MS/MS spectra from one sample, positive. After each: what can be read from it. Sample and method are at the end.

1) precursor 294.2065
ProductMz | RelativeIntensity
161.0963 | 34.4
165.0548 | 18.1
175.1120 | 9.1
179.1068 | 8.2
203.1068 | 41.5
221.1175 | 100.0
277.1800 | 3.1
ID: Ion formula C17H28NO3+; adduct and structure open. Likely class: Benzene and substituted derivatives. Retention time: 10.4 min.
Annotated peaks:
  161.0963 C11H13O+ (C6H15NO2 lost)
  165.0548 C9H9O3+ (C8H19N lost)
  175.1120 C12H15O+ (C5H13NO2 lost)
  179.1068 C11H15O2+ (C6H13NO lost)
  221.1175 C13H17O3+ (C4H11N lost)

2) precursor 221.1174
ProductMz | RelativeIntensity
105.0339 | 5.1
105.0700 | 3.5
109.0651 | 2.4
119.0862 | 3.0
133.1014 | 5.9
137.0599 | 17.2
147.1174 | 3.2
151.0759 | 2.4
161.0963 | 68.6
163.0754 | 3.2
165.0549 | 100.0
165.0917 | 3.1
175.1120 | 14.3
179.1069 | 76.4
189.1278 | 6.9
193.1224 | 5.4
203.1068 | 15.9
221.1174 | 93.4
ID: Ion formula C13H17O3+; adduct and structure open. Retention time: 10.4 min.
Annotated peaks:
  105.0339 C7H5O+ (C6H12O2 lost)
  133.1014 C10H13+ (C3H4O3 lost)
  137.0599 C8H9O2+ (C5H8O lost)
  161.0963 C11H13O+ (C2H4O2 lost)
  165.0549 C9H9O3+ (C4H8 lost)
  175.1120 C12H15O+ (CH2O2 lost)
  179.1069 C11H15O2+ (C2H2O lost)
  193.1224 C12H17O2+ (CO lost)
  203.1068 C13H15O2+ (H2O lost)
  221.1174 C13H17O3+ (precursor)

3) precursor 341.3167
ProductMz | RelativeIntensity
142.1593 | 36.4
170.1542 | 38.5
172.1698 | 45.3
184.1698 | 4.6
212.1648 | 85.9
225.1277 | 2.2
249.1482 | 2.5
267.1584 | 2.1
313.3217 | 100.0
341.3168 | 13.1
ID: Ion C20H41N2O2+, likely [M+H]+ of C20H40N2O2; structure open. Retention time: 10.4 min.
Annotated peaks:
  142.1593 C9H20N+ (C11H21NO2 lost)
  170.1542 C10H20NO+ (C10H21NO lost)
  172.1698 C10H22NO+ (C10H19NO lost)
  184.1698 C11H22NO+ (C9H19NO lost)
  212.1648 C12H22NO2+ (C8H19N lost)
  313.3217 C19H41N2O+ (CO lost)
  341.3168 C20H41N2O2+ (precursor)

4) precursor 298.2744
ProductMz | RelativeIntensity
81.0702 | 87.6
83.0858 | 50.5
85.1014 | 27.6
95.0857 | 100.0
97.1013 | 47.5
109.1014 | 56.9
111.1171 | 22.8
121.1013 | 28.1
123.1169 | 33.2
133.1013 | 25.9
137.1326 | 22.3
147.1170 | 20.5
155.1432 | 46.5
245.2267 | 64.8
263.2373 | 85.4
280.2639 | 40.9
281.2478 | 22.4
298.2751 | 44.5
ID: Ion formula C18H36NO2+; adduct and structure open. Likely class: Fatty Acyls. Retention time: 10.4 min.
Annotated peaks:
  81.0702 C6H9+
  83.0858 C6H11+
  85.1014 C6H13+
  95.0857 C7H11+
  97.1013 C7H13+
  109.1014 C8H13+ (C10H23NO2 lost)
  111.1171 C8H15+ (C10H21NO2 lost)
  121.1013 C9H13+ (C9H23NO2 lost)
  123.1169 C9H15+ (C9H21NO2 lost)
  133.1013 C10H13+ (C8H23NO2 lost)
  137.1326 C10H17+ (C8H19NO2 lost)
  147.1170 C11H15+ (C7H21NO2 lost)
  155.1432 C10H19O+ (C8H17NO lost)
  245.2267 C18H29+ (2 H2O + NH3 lost)
  263.2373 C18H31O+ (H2O + NH3 lost)
  280.2639 C18H34NO+ (H2O lost)
  281.2478 C18H33O2+ (NH3 lost)
  298.2751 C18H36NO2+ (precursor)

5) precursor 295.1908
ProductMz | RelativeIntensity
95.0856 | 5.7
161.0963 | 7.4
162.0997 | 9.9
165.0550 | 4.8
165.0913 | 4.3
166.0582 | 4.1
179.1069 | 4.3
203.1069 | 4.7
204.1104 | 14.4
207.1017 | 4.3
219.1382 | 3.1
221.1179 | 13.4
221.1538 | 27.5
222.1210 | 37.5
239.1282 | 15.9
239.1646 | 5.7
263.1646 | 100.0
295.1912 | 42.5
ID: Ion C17H27O4+, likely [M+H]+ of C17H26O4; structure open. Retention time: 10.4 min.
Annotated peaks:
  95.0856 C7H11+
  161.0963 C11H13O+ (C6H14O3 lost)
  165.0550 C9H9O3+ (C8H18O lost)
  165.0913 C10H13O2+ (C7H14O2 lost)
  179.1069 C11H15O2+ (C6H12O2 lost)
  207.1017 C12H15O3+ (C5H12O lost)
  221.1179 C13H17O3+ (C4H10O lost)
  221.1538 C14H21O2+ (C3H6O2 lost)
  239.1282 C13H19O4+ (C4H8 lost)
  239.1646 C14H23O3+ (C3H4O lost)
  263.1646 C16H23O3+ (CH4O lost)
  295.1912 C17H27O4+ (precursor)

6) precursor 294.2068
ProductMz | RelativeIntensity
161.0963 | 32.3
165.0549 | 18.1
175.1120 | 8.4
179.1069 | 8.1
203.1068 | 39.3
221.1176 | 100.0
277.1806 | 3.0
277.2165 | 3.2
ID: Ion formula C17H28NO3+; adduct and structure open. Likely class: Benzene and substituted derivatives. Retention time: 10.5 min.
Annotated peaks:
  161.0963 C11H13O+ (C6H15NO2 lost)
  165.0549 C9H9O3+ (C8H19N lost)
  175.1120 C12H15O+ (C5H13NO2 lost)
  179.1069 C11H15O2+ (C6H13NO lost)
  221.1176 C13H17O3+ (C4H11N lost)

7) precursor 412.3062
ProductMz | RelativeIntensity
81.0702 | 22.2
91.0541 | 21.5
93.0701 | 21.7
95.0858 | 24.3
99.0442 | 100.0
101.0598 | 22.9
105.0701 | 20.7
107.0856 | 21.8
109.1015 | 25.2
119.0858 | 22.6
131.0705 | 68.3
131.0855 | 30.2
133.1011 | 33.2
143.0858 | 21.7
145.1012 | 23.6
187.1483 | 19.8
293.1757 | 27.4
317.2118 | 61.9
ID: Ion C23H42NO5+, likely [M+NH4]+ of C23H38O5; structure open. Retention time: 10.5 min.
Annotated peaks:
  81.0702 C6H9+
  91.0541 C7H7+
  93.0701 C7H9+
  95.0858 C7H11+
  99.0442 C5H7O2+
  101.0598 C5H9O2+
  105.0701 C8H9+
  107.0856 C8H11+
  109.1015 C8H13+
  119.0858 C9H11+
  131.0705 C6H11O3+
  131.0855 C10H11+
  133.1011 C10H13+
  143.0858 C11H11+
  145.1012 C11H13+
  187.1483 C14H19+
  317.2118 C20H29O3+ (C3H13NO2 lost)

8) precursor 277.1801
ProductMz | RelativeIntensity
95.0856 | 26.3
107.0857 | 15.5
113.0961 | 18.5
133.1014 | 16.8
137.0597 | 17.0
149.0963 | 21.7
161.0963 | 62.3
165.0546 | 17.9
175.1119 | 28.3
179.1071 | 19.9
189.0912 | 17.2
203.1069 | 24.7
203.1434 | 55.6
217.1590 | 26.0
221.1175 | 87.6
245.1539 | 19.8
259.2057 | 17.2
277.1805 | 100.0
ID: Ion formula C17H25O3+; adduct and structure open. Retention time: 10.5 min.
Annotated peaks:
  95.0856 C7H11+ (C10H14O3 lost)
  107.0857 C8H11+ (C9H14O3 lost)
  113.0961 C7H13O+ (C10H12O2 lost)
  133.1014 C10H13+ (C7H12O3 lost)
  137.0597 C8H9O2+ (C9H16O lost)
  149.0963 C10H13O+ (C7H12O2 lost)
  161.0963 C11H13O+ (C6H12O2 lost)
  165.0546 C9H9O3+ (C8H16 lost)
  175.1119 C12H15O+ (C5H10O2 lost)
  179.1071 C11H15O2+ (C6H10O lost)
  189.0912 C12H13O2+ (C5H12O lost)
  203.1069 C13H15O2+ (C4H10O lost)
  203.1434 C14H19O+ (C3H6O2 lost)
  217.1590 C15H21O+ (C2H4O2 lost)
  221.1175 C13H17O3+ (C4H8 lost)
  245.1539 C16H21O2+ (CH4O lost)
  277.1805 C17H25O3+ (precursor)

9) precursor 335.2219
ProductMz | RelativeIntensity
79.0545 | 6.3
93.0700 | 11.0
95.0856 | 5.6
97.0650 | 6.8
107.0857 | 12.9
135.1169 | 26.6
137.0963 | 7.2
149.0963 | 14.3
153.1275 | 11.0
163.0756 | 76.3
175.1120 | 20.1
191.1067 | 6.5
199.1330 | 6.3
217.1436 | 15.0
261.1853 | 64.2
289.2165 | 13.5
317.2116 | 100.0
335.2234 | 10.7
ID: Ion formula C20H31O4+; adduct and structure open. Retention time: 10.6 min.
Annotated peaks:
  79.0545 C6H7+
  93.0700 C7H9+
  95.0856 C7H11+
  97.0650 C6H9O+
  107.0857 C8H11+
  135.1169 C10H15+
  137.0963 C9H13O+ (C11H18O3 lost)
  149.0963 C10H13O+ (C10H18O3 lost)
  153.1275 C10H17O+ (C10H14O3 lost)
  163.0756 C10H11O2+ (C10H20O2 lost)
  175.1120 C12H15O+ (C8H16O3 lost)
  191.1067 C12H15O2+ (C8H16O2 lost)
  199.1330 C11H19O3+ (C9H12O lost)
  217.1436 C11H21O4+ (C9H10 lost)
  261.1853 C17H25O2+ (C3H6O2 lost)
  289.2165 C19H29O2+ (CH2O2 lost)
  317.2116 C20H29O3+ (H2O lost)
  335.2234 C20H31O4+ (precursor)

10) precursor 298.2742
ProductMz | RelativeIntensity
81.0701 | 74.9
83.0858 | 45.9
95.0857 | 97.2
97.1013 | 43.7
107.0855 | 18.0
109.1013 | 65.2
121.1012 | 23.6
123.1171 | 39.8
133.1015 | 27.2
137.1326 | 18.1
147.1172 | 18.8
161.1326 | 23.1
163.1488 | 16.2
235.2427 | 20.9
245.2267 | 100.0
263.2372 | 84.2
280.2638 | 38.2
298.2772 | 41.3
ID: Ion formula C18H36NO2+; adduct and structure open. Likely class: Fatty Acyls. Retention time: 10.6 min.
Annotated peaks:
  81.0701 C6H9+
  83.0858 C6H11+
  95.0857 C7H11+
  97.1013 C7H13+
  107.0855 C8H11+ (C10H25NO2 lost)
  109.1013 C8H13+ (C10H23NO2 lost)
  121.1012 C9H13+ (C9H23NO2 lost)
  123.1171 C9H15+ (C9H21NO2 lost)
  133.1015 C10H13+ (C8H23NO2 lost)
  137.1326 C10H17+ (C8H19NO2 lost)
  147.1172 C11H15+ (C7H21NO2 lost)
  161.1326 C12H17+ (C6H19NO2 lost)
  163.1488 C12H19+ (C6H17NO2 lost)
  235.2427 C17H31+ (CH5NO2 lost)
  245.2267 C18H29+ (2 H2O + NH3 lost)
  263.2372 C18H31O+ (H2O + NH3 lost)
  280.2638 C18H34NO+ (H2O lost)
  298.2772 C18H36NO2+ (precursor)

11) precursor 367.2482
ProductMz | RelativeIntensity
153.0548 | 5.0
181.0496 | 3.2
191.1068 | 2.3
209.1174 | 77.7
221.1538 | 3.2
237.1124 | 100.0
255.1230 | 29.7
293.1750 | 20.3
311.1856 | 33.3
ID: Ion formula probably C21H35O5+. Retention time: 10.6 min.
Annotated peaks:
  153.0548 C8H9O3+
  209.1174 C12H17O3+ (C9H18O2 lost)
  237.1124 C13H17O4+ (C8H18O lost)
  255.1230 C13H19O5+ (C8H16 lost)
  293.1750 C17H25O4+ (C4H10O lost)
  311.1856 C17H27O5+ (C4H8 lost)

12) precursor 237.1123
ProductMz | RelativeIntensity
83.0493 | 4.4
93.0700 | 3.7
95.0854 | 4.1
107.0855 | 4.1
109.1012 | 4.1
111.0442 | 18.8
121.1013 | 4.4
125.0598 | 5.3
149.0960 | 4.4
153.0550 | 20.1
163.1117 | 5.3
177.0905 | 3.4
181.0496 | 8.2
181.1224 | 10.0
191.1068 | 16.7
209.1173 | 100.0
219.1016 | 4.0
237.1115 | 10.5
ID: Ion formula C13H17O4+; adduct and structure open. Possibly an in-source product of scan 11. Retention time: 10.7 min.
Annotated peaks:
  83.0493 C5H7O+ (C8H10O3 lost)
  95.0854 C7H11+ (C6H6O4 lost)
  107.0855 C8H11+ (C5H6O4 lost)
  109.1012 C8H13+ (C5H4O4 lost)
  111.0442 C6H7O2+ (C7H10O2 lost)
  121.1013 C9H13+ (C4H4O4 lost)
  125.0598 C7H9O2+ (C6H8O2 lost)
  149.0960 C10H13O+ (C3H4O3 lost)
  153.0550 C8H9O3+ (C5H8O lost)
  163.1117 C11H15O+ (C2H2O3 lost)
  181.0496 C9H9O4+ (C4H8 lost)
  181.1224 C11H17O2+ (C2O2 lost)
  191.1068 C12H15O2+ (CH2O2 lost)
  209.1173 C12H17O3+ (CO lost)
  219.1016 C13H15O3+ (H2O lost)
  237.1115 C13H17O4+ (precursor)

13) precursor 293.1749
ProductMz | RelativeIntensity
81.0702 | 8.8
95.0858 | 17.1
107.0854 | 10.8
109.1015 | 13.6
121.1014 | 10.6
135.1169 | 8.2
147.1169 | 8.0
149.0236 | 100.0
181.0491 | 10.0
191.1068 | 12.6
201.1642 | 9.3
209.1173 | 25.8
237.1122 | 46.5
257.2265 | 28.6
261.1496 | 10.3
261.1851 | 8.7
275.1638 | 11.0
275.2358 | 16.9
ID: Ion formula C17H25O4+; adduct and structure open. Retention time: 10.7 min.
Annotated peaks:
  81.0702 C6H9+
  95.0858 C7H11+ (C10H14O4 lost)
  107.0854 C8H11+ (C9H14O4 lost)
  109.1015 C8H13+ (C9H12O4 lost)
  121.1014 C9H13+ (C8H12O4 lost)
  135.1169 C10H15+ (C7H10O4 lost)
  147.1169 C11H15+ (C6H10O4 lost)
  149.0236 C8H5O3+ (C9H20O lost)
  181.0491 C9H9O4+ (C8H16 lost)
  191.1068 C12H15O2+ (C5H10O2 lost)
  201.1642 C15H21+ (C2H4O4 lost)
  209.1173 C12H17O3+ (C5H8O lost)
  237.1122 C13H17O4+ (C4H8 lost)
  261.1496 C16H21O3+ (CH4O lost)
  275.1638 C17H23O3+ (H2O lost)

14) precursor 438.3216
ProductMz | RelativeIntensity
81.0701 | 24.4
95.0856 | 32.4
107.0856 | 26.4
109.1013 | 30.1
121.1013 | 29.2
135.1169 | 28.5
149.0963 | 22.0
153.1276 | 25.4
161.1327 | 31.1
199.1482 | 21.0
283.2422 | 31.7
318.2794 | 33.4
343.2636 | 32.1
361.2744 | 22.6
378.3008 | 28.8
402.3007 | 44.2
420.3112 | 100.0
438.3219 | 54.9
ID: Ion formula C25H44NO5+; adduct and structure open. Retention time: 10.7 min.
Annotated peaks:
  81.0701 C6H9+
  95.0856 C7H11+
  107.0856 C8H11+
  109.1013 C8H13+
  121.1013 C9H13+
  135.1169 C10H15+
  149.0963 C10H13O+
  153.1276 C10H17O+
  161.1327 C12H17+
  199.1482 C15H19+
  318.2794 C21H36NO+ (C4H8O4 lost)
  343.2636 C23H35O2+ (C2H9NO3 lost)
  361.2744 C23H37O3+ (C2H7NO2 lost)
  378.3008 C23H40NO3+ (C2H4O2 lost)
  402.3007 C25H40NO3+ (2 H2O lost)
  420.3112 C25H42NO4+ (H2O lost)
  438.3219 C25H44NO5+ (precursor)

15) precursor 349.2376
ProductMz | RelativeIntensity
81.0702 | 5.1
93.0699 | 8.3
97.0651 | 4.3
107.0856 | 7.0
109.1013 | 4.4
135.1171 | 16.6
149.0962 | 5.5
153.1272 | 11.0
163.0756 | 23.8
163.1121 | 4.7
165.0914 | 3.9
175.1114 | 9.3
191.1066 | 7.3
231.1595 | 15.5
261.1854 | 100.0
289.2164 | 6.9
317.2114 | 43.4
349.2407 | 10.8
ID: Ion formula C21H33O4+; adduct and structure open. Retention time: 10.9 min.
Annotated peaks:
  81.0702 C6H9+
  93.0699 C7H9+
  97.0651 C6H9O+
  107.0856 C8H11+
  109.1013 C8H13+
  135.1171 C10H15+
  149.0962 C10H13O+
  153.1272 C10H17O+ (C11H16O3 lost)
  163.0756 C10H11O2+ (C11H22O2 lost)
  163.1121 C11H15O+ (C10H18O3 lost)
  175.1114 C12H15O+ (C9H18O3 lost)
  191.1066 C12H15O2+ (C9H18O2 lost)
  231.1595 C12H23O4+ (C9H10 lost)
  261.1854 C17H25O2+ (C4H8O2 lost)
  289.2164 C19H29O2+ (C2H4O2 lost)
  317.2114 C20H29O3+ (CH4O lost)
  349.2407 C21H33O4+ (precursor)

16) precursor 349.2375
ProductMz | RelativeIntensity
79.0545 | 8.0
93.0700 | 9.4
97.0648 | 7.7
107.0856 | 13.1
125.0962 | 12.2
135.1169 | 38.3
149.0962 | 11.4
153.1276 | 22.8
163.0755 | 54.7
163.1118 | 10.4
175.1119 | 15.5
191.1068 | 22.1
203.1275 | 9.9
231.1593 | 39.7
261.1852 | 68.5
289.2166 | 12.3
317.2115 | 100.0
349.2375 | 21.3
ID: Ion formula C21H33O4+; adduct and structure open. Retention time: 11.0 min.
Annotated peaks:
  79.0545 C6H7+
  93.0700 C7H9+
  97.0648 C6H9O+
  107.0856 C8H11+
  125.0962 C8H13O+
  135.1169 C10H15+
  149.0962 C10H13O+
  153.1276 C10H17O+ (C11H16O3 lost)
  163.0755 C10H11O2+ (C11H22O2 lost)
  163.1118 C11H15O+ (C10H18O3 lost)
  175.1119 C12H15O+ (C9H18O3 lost)
  191.1068 C12H15O2+ (C9H18O2 lost)
  203.1275 C10H19O4+ (C11H14 lost)
  231.1593 C12H23O4+ (C9H10 lost)
  261.1852 C17H25O2+ (C4H8O2 lost)
  289.2166 C19H29O2+ (C2H4O2 lost)
  317.2115 C20H29O3+ (CH4O lost)
  349.2375 C21H33O4+ (precursor)

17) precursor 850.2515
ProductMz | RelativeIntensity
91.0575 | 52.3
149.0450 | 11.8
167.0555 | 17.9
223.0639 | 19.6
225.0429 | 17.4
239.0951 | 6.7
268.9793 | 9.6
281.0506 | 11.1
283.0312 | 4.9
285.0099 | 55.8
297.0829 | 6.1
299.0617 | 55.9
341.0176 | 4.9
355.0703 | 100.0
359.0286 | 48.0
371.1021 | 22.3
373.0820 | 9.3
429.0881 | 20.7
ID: Unassigned. Retention time: 11.4 min.

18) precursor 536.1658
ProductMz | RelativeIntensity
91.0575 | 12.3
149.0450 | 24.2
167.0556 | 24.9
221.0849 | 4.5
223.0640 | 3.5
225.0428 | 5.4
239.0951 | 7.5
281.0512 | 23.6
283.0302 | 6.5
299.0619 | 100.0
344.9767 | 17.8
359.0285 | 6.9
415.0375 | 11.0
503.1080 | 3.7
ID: No annotation. Retention time: 11.7 min.

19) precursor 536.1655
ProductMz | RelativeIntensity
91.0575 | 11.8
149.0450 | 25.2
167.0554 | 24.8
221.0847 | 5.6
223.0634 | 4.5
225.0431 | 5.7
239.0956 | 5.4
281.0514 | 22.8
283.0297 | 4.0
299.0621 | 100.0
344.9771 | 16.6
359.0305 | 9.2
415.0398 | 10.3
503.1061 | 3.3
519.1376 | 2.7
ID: No annotation. Retention time: 11.8 min.

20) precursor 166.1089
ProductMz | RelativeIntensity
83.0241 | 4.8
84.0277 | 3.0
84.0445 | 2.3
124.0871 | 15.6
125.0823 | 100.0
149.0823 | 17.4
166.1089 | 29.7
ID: Ion formula C7H12N5+; adduct and structure open. Retention time: 12.0 min.
Annotated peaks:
  124.0871 C6H10N3+ (CH2N2 lost)
  125.0823 C5H9N4+ (C2H3N lost)
  149.0823 C7H9N4+ (NH3 lost)
  166.1089 C7H12N5+ (precursor)

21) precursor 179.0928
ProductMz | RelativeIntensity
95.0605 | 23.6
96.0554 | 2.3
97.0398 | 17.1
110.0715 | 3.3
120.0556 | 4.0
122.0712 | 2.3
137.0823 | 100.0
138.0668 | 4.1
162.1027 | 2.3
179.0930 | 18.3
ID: Ion formula C8H11N4O+; adduct and structure open. Retention time: 12.0 min.
Annotated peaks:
  95.0605 C5H7N2+ (C3H4N2O lost)
  97.0398 C4H5N2O+ (C4H6N2 lost)
  137.0823 C6H9N4+ (C2H2O lost)
  138.0668 C6H8N3O+ (C2H3N lost)
  179.0930 C8H11N4O+ (precursor)

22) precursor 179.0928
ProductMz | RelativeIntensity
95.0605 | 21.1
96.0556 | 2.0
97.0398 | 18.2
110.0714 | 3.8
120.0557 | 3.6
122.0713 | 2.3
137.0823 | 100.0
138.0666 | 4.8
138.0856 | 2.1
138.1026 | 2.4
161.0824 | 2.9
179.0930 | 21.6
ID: Ion formula C8H11N4O+; adduct and structure open. Retention time: 12.2 min.
Annotated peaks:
  95.0605 C5H7N2+ (C3H4N2O lost)
  97.0398 C4H5N2O+ (C4H6N2 lost)
  137.0823 C6H9N4+ (C2H2O lost)
  138.0666 C6H8N3O+ (C2H3N lost)
  179.0930 C8H11N4O+ (precursor)

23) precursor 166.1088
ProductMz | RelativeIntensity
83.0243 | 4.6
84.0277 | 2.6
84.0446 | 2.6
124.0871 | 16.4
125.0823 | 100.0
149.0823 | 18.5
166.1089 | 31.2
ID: Ion formula C7H12N5+; adduct and structure open. Retention time: 12.3 min.
Annotated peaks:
  124.0871 C6H10N3+ (CH2N2 lost)
  125.0823 C5H9N4+ (C2H3N lost)
  149.0823 C7H9N4+ (NH3 lost)
  166.1089 C7H12N5+ (precursor)

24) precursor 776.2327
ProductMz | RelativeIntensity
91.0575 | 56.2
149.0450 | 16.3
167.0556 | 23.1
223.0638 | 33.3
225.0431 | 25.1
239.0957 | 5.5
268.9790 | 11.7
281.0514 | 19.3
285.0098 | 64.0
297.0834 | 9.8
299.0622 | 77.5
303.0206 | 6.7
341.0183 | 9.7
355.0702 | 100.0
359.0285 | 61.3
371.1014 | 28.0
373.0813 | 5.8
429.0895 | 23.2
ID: Unassigned. Retention time: 12.3 min.

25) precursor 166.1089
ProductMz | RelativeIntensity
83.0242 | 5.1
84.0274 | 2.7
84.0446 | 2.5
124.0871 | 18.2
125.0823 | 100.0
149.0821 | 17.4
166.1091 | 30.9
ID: Ion formula C7H12N5+; adduct and structure open. Retention time: 12.3 min.
Annotated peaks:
  124.0871 C6H10N3+ (CH2N2 lost)
  125.0823 C5H9N4+ (C2H3N lost)
  149.0821 C7H9N4+ (NH3 lost)
  166.1091 C7H12N5+ (precursor)

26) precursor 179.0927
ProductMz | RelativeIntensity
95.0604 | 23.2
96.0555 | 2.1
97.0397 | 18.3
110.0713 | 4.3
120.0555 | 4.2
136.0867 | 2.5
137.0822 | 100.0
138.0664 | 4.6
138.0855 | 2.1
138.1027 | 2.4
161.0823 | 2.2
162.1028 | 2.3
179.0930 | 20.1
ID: Ion formula C8H11N4O+; adduct and structure open. Retention time: 12.4 min.
Annotated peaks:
  95.0604 C5H7N2+ (C3H4N2O lost)
  97.0397 C4H5N2O+ (C4H6N2 lost)
  110.0713 C5H8N3+ (C3H3NO lost)
  120.0555 C6H6N3+ (C2H5NO lost)
  137.0822 C6H9N4+ (C2H2O lost)
  138.0664 C6H8N3O+ (C2H3N lost)
  179.0930 C8H11N4O+ (precursor)

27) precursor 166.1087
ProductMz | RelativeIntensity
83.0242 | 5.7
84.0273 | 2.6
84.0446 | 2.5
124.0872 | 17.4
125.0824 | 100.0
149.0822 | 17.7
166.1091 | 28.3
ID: Ion formula C7H12N5+; adduct and structure open. Retention time: 12.4 min.
Annotated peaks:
  124.0872 C6H10N3+ (CH2N2 lost)
  125.0824 C5H9N4+ (C2H3N lost)
  149.0822 C7H9N4+ (NH3 lost)
  166.1091 C7H12N5+ (precursor)

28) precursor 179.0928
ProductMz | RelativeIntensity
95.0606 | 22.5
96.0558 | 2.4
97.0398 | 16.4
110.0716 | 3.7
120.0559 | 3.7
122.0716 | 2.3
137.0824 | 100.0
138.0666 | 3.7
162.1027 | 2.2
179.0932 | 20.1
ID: Ion formula C8H11N4O+; adduct and structure open. Retention time: 12.5 min.
Annotated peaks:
  95.0606 C5H7N2+ (C3H4N2O lost)
  97.0398 C4H5N2O+ (C4H6N2 lost)
  137.0824 C6H9N4+ (C2H2O lost)
  179.0932 C8H11N4O+ (precursor)

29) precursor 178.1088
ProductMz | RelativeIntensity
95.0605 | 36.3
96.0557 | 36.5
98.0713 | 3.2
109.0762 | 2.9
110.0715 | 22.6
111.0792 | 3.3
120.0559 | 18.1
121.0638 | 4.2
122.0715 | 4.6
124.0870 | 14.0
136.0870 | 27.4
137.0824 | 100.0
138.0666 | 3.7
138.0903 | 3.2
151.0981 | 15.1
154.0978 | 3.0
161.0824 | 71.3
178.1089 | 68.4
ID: Ion formula C8H12N5+; adduct and structure open. Retention time: 12.5 min.
Annotated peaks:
  95.0605 C5H7N2+ (C3H5N3 lost)
  96.0557 C4H6N3+ (C4H6N2 lost)
  110.0715 C5H8N3+ (C3H4N2 lost)
  120.0559 C6H6N3+ (C2H6N2 lost)
  122.0715 C6H8N3+ (C2H4N2 lost)
  124.0870 C6H10N3+ (C2H2N2 lost)
  136.0870 C7H10N3+ (CH2N2 lost)
  137.0824 C6H9N4+ (C2H3N lost)
  151.0981 C7H11N4+ (HCN lost)
  161.0824 C8H9N4+ (NH3 lost)
  178.1089 C8H12N5+ (precursor)

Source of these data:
Source given for the study: Ocean Environmental Samples
MS platform: Q Exactive
Study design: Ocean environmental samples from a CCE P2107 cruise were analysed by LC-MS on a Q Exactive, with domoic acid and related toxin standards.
Method: Q Exactive
Setting: ocean, CCE P2107 cruise
Title: 220420 CCEP2107JA EnvMetabOrbi
Keywords: Ocean
MassIVE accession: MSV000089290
